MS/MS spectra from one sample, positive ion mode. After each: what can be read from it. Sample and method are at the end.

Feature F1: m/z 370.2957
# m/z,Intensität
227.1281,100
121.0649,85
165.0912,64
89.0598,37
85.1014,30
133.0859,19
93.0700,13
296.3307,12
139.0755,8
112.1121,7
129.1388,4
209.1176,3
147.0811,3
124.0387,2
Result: Composition C21H40NO4+; not identified further. tR 1045 s.
Assigned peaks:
- m/z 227.1281 C12H19O4+ (loss of C9H21N)
- m/z 165.0912 C10H13O2+
- m/z 139.0755 C8H11O2+
- m/z 121.0649 C8H9O+
- m/z 93.0700 C7H9+
- m/z 85.1014 C6H13+

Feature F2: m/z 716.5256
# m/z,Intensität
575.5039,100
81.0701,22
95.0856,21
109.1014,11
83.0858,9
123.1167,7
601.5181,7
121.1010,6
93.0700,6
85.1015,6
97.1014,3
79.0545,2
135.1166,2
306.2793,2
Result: phosphatidylethanolamine; PE 34:2; C39H74NO8P; [M+H]+. Only the total of carbons and double bonds is known. tR 1045 s.
Assigned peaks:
- m/z 575.5039 C37H67O4+ (loss of C2H8NO4P)
- m/z 123.1167 C9H15+
- m/z 121.1010 C9H13+
- m/z 109.1014 C8H13+
- m/z 95.0856 C7H11+
- m/z 93.0700 C7H9+
- m/z 85.1015 C6H13+
- m/z 83.0858 C6H11+
- m/z 81.0701 C6H9+

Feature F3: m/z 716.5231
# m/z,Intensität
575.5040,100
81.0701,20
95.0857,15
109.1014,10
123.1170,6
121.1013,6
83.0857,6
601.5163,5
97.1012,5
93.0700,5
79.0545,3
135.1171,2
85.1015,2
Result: Level 3: PE 34:2 | C39H74NO8P | [M+H]+. Only the total of carbons and double bonds is known. tR 1046 s.
Assigned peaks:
- m/z 575.5040 C37H67O4+ (loss of C2H8NO4P)
- m/z 123.1170 C9H15+
- m/z 121.1013 C9H13+
- m/z 109.1014 C8H13+
- m/z 97.1012 C7H13+
- m/z 95.0857 C7H11+
- m/z 93.0700 C7H9+
- m/z 83.0857 C6H11+
- m/z 81.0701 C6H9+

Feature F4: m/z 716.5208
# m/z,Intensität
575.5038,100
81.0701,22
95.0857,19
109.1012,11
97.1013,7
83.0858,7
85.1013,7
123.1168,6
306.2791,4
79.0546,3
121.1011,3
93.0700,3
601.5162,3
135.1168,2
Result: Lipid: PE 34:2 (C39H74NO8P, [M+H]+). tR 1047 s.
Assigned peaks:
- m/z 575.5038 C37H67O4+ (loss of C2H8NO4P)
- m/z 306.2791 C20H36NO+
- m/z 123.1168 C9H15+
- m/z 109.1012 C8H13+
- m/z 97.1013 C7H13+
- m/z 95.0857 C7H11+
- m/z 85.1013 C6H13+
- m/z 83.0858 C6H11+
- m/z 81.0701 C6H9+

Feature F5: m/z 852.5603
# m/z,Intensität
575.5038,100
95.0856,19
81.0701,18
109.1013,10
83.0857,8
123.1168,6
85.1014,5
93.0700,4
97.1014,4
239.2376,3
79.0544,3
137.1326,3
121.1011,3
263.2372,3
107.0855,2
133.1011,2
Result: Fragments are those of a phosphatidylinositol. Mass fits PI 34:2, C43H79O13P, as [M+NH4]+. Sum composition; the individual chains are not resolved. tR 1048 s.
Assigned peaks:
- m/z 575.5038 C37H67O4+
- m/z 123.1168 C9H15+
- m/z 109.1013 C8H13+
- m/z 95.0856 C7H11+
- m/z 93.0700 C7H9+
- m/z 85.1014 C6H13+
- m/z 83.0857 C6H11+
- m/z 81.0701 C6H9+

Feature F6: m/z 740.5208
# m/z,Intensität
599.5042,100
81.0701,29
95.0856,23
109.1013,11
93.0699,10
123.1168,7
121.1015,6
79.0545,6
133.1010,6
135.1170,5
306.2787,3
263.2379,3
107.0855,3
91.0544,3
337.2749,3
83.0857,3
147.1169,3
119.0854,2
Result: [M+H]+ of PE 36:4, C41H74NO8P (rule-based lipid annotation). Only the total of carbons and double bonds is known. tR 1048 s.
Assigned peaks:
- m/z 599.5042 C39H67O4+ (loss of C2H8NO4P)
- m/z 135.1170 C10H15+
- m/z 133.1010 C10H13+
- m/z 123.1168 C9H15+
- m/z 121.1015 C9H13+
- m/z 109.1013 C8H13+
- m/z 95.0856 C7H11+
- m/z 93.0699 C7H9+
- m/z 81.0701 C6H9+
- m/z 79.0545 C6H7+

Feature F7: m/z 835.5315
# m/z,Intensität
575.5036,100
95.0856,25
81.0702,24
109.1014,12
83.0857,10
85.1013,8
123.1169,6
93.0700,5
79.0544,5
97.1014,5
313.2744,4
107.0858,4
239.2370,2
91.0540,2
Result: Ion C43H80O13P+, likely [M+H]+ of C43H79O13P; structure open. Likely class: Glycerophospholipids. tR 1049 s.
Assigned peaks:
- m/z 575.5036 C37H67O4+
- m/z 313.2744 C19H37O3+
- m/z 123.1169 C9H15+
- m/z 109.1014 C8H13+
- m/z 107.0858 C8H11+
- m/z 97.1014 C7H13+
- m/z 95.0856 C7H11+
- m/z 93.0700 C7H9+
- m/z 85.1013 C6H13+
- m/z 83.0857 C6H11+
- m/z 81.0702 C6H9+
- m/z 79.0544 C6H7+

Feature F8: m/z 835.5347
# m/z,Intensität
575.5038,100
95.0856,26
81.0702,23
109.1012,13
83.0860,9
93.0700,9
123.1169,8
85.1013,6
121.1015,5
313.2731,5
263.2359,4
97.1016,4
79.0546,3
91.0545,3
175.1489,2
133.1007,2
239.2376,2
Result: Ion C43H80O13P+, likely [M+H]+ of C43H79O13P; structure open. tR 1051 s.
Assigned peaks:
- m/z 575.5038 C37H67O4+
- m/z 313.2731 C19H37O3+
- m/z 263.2359 C18H31O+
- m/z 123.1169 C9H15+
- m/z 121.1015 C9H13+
- m/z 109.1012 C8H13+
- m/z 97.1016 C7H13+
- m/z 95.0856 C7H11+
- m/z 93.0700 C7H9+
- m/z 85.1013 C6H13+
- m/z 83.0860 C6H11+
- m/z 81.0702 C6H9+

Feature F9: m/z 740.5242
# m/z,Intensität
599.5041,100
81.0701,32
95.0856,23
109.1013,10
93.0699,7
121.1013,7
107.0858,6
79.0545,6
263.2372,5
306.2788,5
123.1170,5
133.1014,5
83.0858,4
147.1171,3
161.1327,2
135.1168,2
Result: Lipid: PE 36:4 (C41H74NO8P, [M+H]+). Sum composition; the individual chains are not resolved. tR 1051 s.
Assigned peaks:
- m/z 599.5041 C39H67O4+ (loss of C2H8NO4P)
- m/z 306.2788 C20H36NO+
- m/z 263.2372 C18H31O+
- m/z 133.1014 C10H13+
- m/z 123.1170 C9H15+
- m/z 121.1013 C9H13+
- m/z 109.1013 C8H13+
- m/z 107.0858 C8H11+
- m/z 95.0856 C7H11+
- m/z 93.0699 C7H9+
- m/z 83.0858 C6H11+
- m/z 81.0701 C6H9+
- m/z 79.0545 C6H7+

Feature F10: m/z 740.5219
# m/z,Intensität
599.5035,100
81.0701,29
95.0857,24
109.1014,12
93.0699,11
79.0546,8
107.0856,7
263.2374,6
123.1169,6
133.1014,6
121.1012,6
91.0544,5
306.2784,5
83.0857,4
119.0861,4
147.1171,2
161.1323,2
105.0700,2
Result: phosphatidylethanolamine; PE 36:4; C41H74NO8P; [M+H]+. tR 1051 s.
Assigned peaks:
- m/z 599.5035 C39H67O4+ (loss of C2H8NO4P)
- m/z 306.2784 C20H36NO+
- m/z 263.2374 C18H31O+
- m/z 133.1014 C10H13+
- m/z 123.1169 C9H15+
- m/z 121.1012 C9H13+
- m/z 119.0861 C9H11+
- m/z 109.1014 C8H13+
- m/z 107.0856 C8H11+
- m/z 95.0857 C7H11+
- m/z 93.0699 C7H9+
- m/z 91.0544 C7H7+
- m/z 83.0857 C6H11+
- m/z 81.0701 C6H9+
- m/z 79.0546 C6H7+

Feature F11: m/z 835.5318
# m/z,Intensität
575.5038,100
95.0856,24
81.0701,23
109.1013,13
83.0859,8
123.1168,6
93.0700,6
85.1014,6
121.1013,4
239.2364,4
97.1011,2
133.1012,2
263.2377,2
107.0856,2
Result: Ion C43H80O13P+, likely [M+H]+ of C43H79O13P; structure open. tR 1051 s.
Assigned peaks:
- m/z 575.5038 C37H67O4+
- m/z 123.1168 C9H15+
- m/z 121.1013 C9H13+
- m/z 109.1013 C8H13+
- m/z 95.0856 C7H11+
- m/z 93.0700 C7H9+
- m/z 85.1014 C6H13+
- m/z 83.0859 C6H11+
- m/z 81.0701 C6H9+

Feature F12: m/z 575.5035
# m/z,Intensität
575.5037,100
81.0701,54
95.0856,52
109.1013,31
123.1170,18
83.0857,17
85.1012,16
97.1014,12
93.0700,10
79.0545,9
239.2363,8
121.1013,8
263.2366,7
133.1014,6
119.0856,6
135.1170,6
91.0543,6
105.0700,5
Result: The ion is best explained as C37H67O4+. Possibly an in-source product of F7. tR 1052 s.
Assigned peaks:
- m/z 575.5037 C37H67O4+ (precursor)
- m/z 263.2366 C18H31O+
- m/z 239.2363 C16H31O+
- m/z 135.1170 C10H15+
- m/z 133.1014 C10H13+
- m/z 123.1170 C9H15+
- m/z 121.1013 C9H13+
- m/z 119.0856 C9H11+
- m/z 109.1013 C8H13+
- m/z 105.0700 C8H9+
- m/z 97.1014 C7H13+
- m/z 95.0856 C7H11+
- m/z 93.0700 C7H9+
- m/z 91.0543 C7H7+
- m/z 85.1012 C6H13+
- m/z 83.0857 C6H11+
- m/z 81.0701 C6H9+
- m/z 79.0545 C6H7+

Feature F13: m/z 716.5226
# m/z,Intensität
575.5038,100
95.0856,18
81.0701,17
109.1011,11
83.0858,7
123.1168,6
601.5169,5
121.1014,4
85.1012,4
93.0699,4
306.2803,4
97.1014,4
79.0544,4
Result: [M+H]+ of PE 34:2, C39H74NO8P (rule-based lipid annotation). Only the total of carbons and double bonds is known. tR 1052 s.
Assigned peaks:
- m/z 575.5038 C37H67O4+ (loss of C2H8NO4P)
- m/z 123.1168 C9H15+
- m/z 121.1014 C9H13+
- m/z 109.1011 C8H13+
- m/z 95.0856 C7H11+
- m/z 85.1012 C6H13+
- m/z 83.0858 C6H11+
- m/z 81.0701 C6H9+

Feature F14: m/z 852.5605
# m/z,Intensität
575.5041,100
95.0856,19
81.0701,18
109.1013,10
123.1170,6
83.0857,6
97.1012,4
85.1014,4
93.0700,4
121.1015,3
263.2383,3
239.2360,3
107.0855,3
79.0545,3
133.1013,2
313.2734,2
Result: Fragments are those of a phosphatidylinositol. Mass fits PI 34:2, C43H79O13P, as [M+NH4]+. Sum composition; the individual chains are not resolved. tR 1054 s.
Assigned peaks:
- m/z 575.5041 C37H67O4+
- m/z 123.1170 C9H15+
- m/z 109.1013 C8H13+
- m/z 97.1012 C7H13+
- m/z 95.0856 C7H11+
- m/z 85.1014 C6H13+
- m/z 83.0857 C6H11+
- m/z 81.0701 C6H9+

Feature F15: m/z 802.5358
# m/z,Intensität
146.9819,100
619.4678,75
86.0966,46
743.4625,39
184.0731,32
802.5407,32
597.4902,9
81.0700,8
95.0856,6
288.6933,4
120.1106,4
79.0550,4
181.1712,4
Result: Ion C44H78NNaO8P+, likely [M+Na]+ of C44H78NO8P; structure open. tR 1054 s.
Assigned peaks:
- m/z 802.5407 C44H78NNaO8P+ (precursor)
- m/z 743.4625 C41H69NaO8P+ (loss of C3H9N)
- m/z 597.4902 C39H65O4+
- m/z 146.9819 C2H5NaO4P+
- m/z 95.0856 C7H11+
- m/z 86.0966 C5H12N+
- m/z 81.0700 C6H9+

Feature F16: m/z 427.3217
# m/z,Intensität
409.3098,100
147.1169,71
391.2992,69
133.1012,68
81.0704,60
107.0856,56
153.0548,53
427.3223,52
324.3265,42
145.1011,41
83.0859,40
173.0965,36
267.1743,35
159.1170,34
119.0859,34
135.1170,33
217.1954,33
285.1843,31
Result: Composition C28H43O3+; not identified further. Likely class: Steroids and steroid derivatives. tR 1055 s.
Assigned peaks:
- m/z 427.3223 C28H43O3+ (precursor)
- m/z 409.3098 C28H41O2+ (loss of H2O)
- m/z 391.2992 C28H39O+ (loss of 2 H2O)
- m/z 285.1843 C19H25O2+ (loss of C9H18O)
- m/z 267.1743 C19H23O+ (loss of C9H20O2)
- m/z 217.1954 C16H25+
- m/z 173.0965 C12H13O+
- m/z 159.1170 C12H15+
- m/z 153.0548 C8H9O3+
- m/z 147.1169 C11H15+
- m/z 145.1011 C11H13+
- m/z 135.1170 C10H15+
- m/z 133.1012 C10H13+
- m/z 119.0859 C9H11+
- m/z 107.0856 C8H11+
- m/z 83.0859 C6H11+
- m/z 81.0704 C6H9+

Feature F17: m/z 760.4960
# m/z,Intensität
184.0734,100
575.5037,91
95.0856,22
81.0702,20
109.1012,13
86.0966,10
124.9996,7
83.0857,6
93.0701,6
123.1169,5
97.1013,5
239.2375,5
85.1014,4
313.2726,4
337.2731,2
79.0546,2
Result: Precursor ion composition C43H71NO8P+; no structure assigned. tR 1057 s.
Assigned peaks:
- m/z 575.5037 C37H67O4+ (loss of C6H4NO4P)
- m/z 313.2726 C19H37O3+
- m/z 239.2375 C16H31O+
- m/z 184.0734 C5H15NO4P+
- m/z 124.9996 C2H6O4P+
- m/z 123.1169 C9H15+
- m/z 109.1012 C8H13+
- m/z 97.1013 C7H13+
- m/z 95.0856 C7H11+
- m/z 93.0701 C7H9+
- m/z 86.0966 C5H12N+
- m/z 85.1014 C6H13+
- m/z 83.0857 C6H11+
- m/z 81.0702 C6H9+

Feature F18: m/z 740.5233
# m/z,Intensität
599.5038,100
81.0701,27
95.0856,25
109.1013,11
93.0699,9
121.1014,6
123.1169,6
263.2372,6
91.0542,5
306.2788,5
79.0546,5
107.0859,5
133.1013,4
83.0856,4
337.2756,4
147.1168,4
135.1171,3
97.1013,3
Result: [M+H]+ of PE 36:4, C41H74NO8P (rule-based lipid annotation). Only the total of carbons and double bonds is known. tR 1058 s.
Assigned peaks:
- m/z 599.5038 C39H67O4+ (loss of C2H8NO4P)
- m/z 306.2788 C20H36NO+
- m/z 263.2372 C18H31O+
- m/z 133.1013 C10H13+
- m/z 123.1169 C9H15+
- m/z 121.1014 C9H13+
- m/z 109.1013 C8H13+
- m/z 107.0859 C8H11+
- m/z 95.0856 C7H11+
- m/z 93.0699 C7H9+
- m/z 91.0542 C7H7+
- m/z 81.0701 C6H9+
- m/z 79.0546 C6H7+

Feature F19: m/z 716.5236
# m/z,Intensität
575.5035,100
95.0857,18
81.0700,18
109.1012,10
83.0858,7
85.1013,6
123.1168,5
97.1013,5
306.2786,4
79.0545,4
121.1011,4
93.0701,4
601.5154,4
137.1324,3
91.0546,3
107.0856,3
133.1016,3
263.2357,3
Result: [M+H]+ of PE 34:2, C39H74NO8P (rule-based lipid annotation). Sum composition; the individual chains are not resolved. tR 1058 s.
Assigned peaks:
- m/z 575.5035 C37H67O4+ (loss of C2H8NO4P)
- m/z 306.2786 C20H36NO+
- m/z 123.1168 C9H15+
- m/z 109.1012 C8H13+
- m/z 97.1013 C7H13+
- m/z 95.0857 C7H11+
- m/z 85.1013 C6H13+
- m/z 83.0858 C6H11+
- m/z 81.0700 C6H9+

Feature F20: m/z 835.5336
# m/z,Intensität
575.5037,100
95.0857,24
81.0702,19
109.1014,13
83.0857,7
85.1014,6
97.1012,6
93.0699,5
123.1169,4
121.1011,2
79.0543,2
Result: Ion C43H80O13P+, likely [M+H]+ of C43H79O13P; structure open. tR 1058 s.
Assigned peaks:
- m/z 575.5037 C37H67O4+
- m/z 123.1169 C9H15+
- m/z 109.1014 C8H13+
- m/z 97.1012 C7H13+
- m/z 95.0857 C7H11+
- m/z 93.0699 C7H9+
- m/z 85.1014 C6H13+
- m/z 83.0857 C6H11+
- m/z 81.0702 C6H9+

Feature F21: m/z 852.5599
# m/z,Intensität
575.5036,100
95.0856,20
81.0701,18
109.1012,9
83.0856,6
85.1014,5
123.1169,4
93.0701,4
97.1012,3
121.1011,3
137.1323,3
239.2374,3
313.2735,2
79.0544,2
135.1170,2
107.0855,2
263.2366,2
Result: Fragments are those of a phosphatidylinositol. Mass fits PI 34:2, C43H79O13P, as [M+NH4]+. Only the total of carbons and double bonds is known. tR 1059 s.
Assigned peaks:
- m/z 575.5036 C37H67O4+
- m/z 123.1169 C9H15+
- m/z 109.1012 C8H13+
- m/z 95.0856 C7H11+
- m/z 85.1014 C6H13+
- m/z 83.0856 C6H11+
- m/z 81.0701 C6H9+

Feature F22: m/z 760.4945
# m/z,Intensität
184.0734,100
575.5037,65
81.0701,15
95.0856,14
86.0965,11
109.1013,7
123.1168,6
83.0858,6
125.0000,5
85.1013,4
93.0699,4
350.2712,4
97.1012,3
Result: Level 4: C43H71NO8P+. tR 1063 s.
Assigned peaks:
- m/z 575.5037 C37H67O4+ (loss of C6H4NO4P)
- m/z 184.0734 C5H15NO4P+
- m/z 125.0000 C2H6O4P+
- m/z 123.1168 C9H15+
- m/z 109.1013 C8H13+
- m/z 95.0856 C7H11+
- m/z 86.0965 C5H12N+
- m/z 85.1013 C6H13+
- m/z 83.0858 C6H11+
- m/z 81.0701 C6H9+

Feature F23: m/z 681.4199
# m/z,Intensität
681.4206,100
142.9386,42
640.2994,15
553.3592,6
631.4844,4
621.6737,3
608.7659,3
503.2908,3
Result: Unassigned. tR 1063 s.

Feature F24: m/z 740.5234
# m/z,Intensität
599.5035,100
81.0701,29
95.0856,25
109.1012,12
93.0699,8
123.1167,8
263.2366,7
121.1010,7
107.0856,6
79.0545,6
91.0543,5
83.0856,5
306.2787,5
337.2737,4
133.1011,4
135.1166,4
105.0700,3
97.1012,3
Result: phosphatidylethanolamine; PE 36:4; C41H74NO8P; [M+H]+. Only the total of carbons and double bonds is known. tR 1064 s.
Assigned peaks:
- m/z 599.5035 C39H67O4+ (loss of C2H8NO4P)
- m/z 337.2737 C21H37O3+
- m/z 306.2787 C20H36NO+
- m/z 263.2366 C18H31O+
- m/z 133.1011 C10H13+
- m/z 123.1167 C9H15+
- m/z 121.1010 C9H13+
- m/z 109.1012 C8H13+
- m/z 107.0856 C8H11+
- m/z 95.0856 C7H11+
- m/z 93.0699 C7H9+
- m/z 91.0543 C7H7+
- m/z 83.0856 C6H11+
- m/z 81.0701 C6H9+
- m/z 79.0545 C6H7+

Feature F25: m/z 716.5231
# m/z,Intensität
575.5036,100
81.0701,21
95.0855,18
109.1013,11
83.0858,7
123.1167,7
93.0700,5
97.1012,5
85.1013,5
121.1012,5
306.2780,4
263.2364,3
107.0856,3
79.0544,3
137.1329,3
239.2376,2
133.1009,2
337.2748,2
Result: Lipid: PE 34:2 (C39H74NO8P, [M+H]+). tR 1064 s.
Assigned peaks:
- m/z 575.5036 C37H67O4+ (loss of C2H8NO4P)
- m/z 123.1167 C9H15+
- m/z 121.1012 C9H13+
- m/z 109.1013 C8H13+
- m/z 97.1012 C7H13+
- m/z 95.0855 C7H11+
- m/z 93.0700 C7H9+
- m/z 85.1013 C6H13+
- m/z 83.0858 C6H11+
- m/z 81.0701 C6H9+

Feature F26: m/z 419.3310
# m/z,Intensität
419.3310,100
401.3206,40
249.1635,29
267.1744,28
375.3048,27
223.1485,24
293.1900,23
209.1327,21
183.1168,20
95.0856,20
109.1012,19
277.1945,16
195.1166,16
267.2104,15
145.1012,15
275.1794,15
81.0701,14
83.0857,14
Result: Composition C30H43O+; not identified further. tR 1065 s.
Assigned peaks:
- m/z 419.3310 C30H43O+ (precursor)
- m/z 401.3206 C30H41+ (loss of H2O)
- m/z 375.3048 C28H39+ (loss of C2H4O)
- m/z 293.1900 C21H25O+ (loss of C9H18)
- m/z 277.1945 C21H25+ (loss of C9H18O)
- m/z 275.1794 C21H23+ (loss of C9H20O)
- m/z 267.2104 C20H27+ (loss of C10H16O)
- m/z 267.1744 C19H23O+ (loss of C11H20)
- m/z 249.1635 C19H21+ (loss of C11H22O)
- m/z 223.1485 C17H19+ (loss of C13H24O)
- m/z 209.1327 C16H17+
- m/z 195.1166 C15H15+
- m/z 183.1168 C14H15+
- m/z 145.1012 C11H13+
- m/z 109.1012 C8H13+
- m/z 95.0856 C7H11+
- m/z 83.0857 C6H11+
- m/z 81.0701 C6H9+

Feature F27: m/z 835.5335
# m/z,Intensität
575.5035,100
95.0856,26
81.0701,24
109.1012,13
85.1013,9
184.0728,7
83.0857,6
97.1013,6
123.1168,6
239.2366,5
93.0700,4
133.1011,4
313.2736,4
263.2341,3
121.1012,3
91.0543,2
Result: Ion C43H80O13P+, likely [M+H]+ of C43H79O13P; structure open. Likely class: Glycerophospholipids. tR 1066 s.
Assigned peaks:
- m/z 575.5035 C37H67O4+
- m/z 239.2366 C16H31O+
- m/z 133.1011 C10H13+
- m/z 123.1168 C9H15+
- m/z 109.1012 C8H13+
- m/z 97.1013 C7H13+
- m/z 95.0856 C7H11+
- m/z 93.0700 C7H9+
- m/z 85.1013 C6H13+
- m/z 83.0857 C6H11+
- m/z 81.0701 C6H9+

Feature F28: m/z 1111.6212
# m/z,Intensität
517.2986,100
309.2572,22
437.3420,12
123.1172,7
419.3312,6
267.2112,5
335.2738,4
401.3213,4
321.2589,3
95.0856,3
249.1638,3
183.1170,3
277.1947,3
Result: Not annotated. tR 1068 s.

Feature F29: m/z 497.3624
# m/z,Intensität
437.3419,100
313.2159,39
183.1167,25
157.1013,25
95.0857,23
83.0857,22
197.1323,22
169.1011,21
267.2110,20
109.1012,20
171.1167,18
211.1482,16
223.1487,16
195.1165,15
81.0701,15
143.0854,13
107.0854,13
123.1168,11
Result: Composition C32H49O4+; not identified further. tR 1069 s.
Assigned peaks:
- m/z 437.3419 C30H45O2+ (loss of C2H4O2)
- m/z 313.2159 C21H29O2+ (loss of C11H20O2)
- m/z 267.2110 C20H27+
- m/z 223.1487 C17H19+
- m/z 211.1482 C16H19+
- m/z 197.1323 C15H17+
- m/z 195.1165 C15H15+
- m/z 183.1167 C14H15+
- m/z 171.1167 C13H15+
- m/z 169.1011 C13H13+
- m/z 157.1013 C12H13+
- m/z 143.0854 C11H11+
- m/z 123.1168 C9H15+
- m/z 109.1012 C8H13+
- m/z 107.0854 C8H11+
- m/z 95.0857 C7H11+
- m/z 83.0857 C6H11+
- m/z 81.0701 C6H9+
Candidates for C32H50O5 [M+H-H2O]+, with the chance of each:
- Integracide B, C=C(CCC(C)C1CC=C2C3=C(C(O)C(OC(C)=O)C21C)C1(C)CC(O)C(O)C(C)(C)C1CC3)C(C)C, p=0.10
- something else, p=0.90

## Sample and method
Source: Fusarium culmorum
Instrument: Q-Exactive
Preparation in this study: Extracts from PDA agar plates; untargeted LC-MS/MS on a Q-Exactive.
Treatment: monoculture
Medium: PDA agar
Title: Fusarium - Serratia Interaction
Tags: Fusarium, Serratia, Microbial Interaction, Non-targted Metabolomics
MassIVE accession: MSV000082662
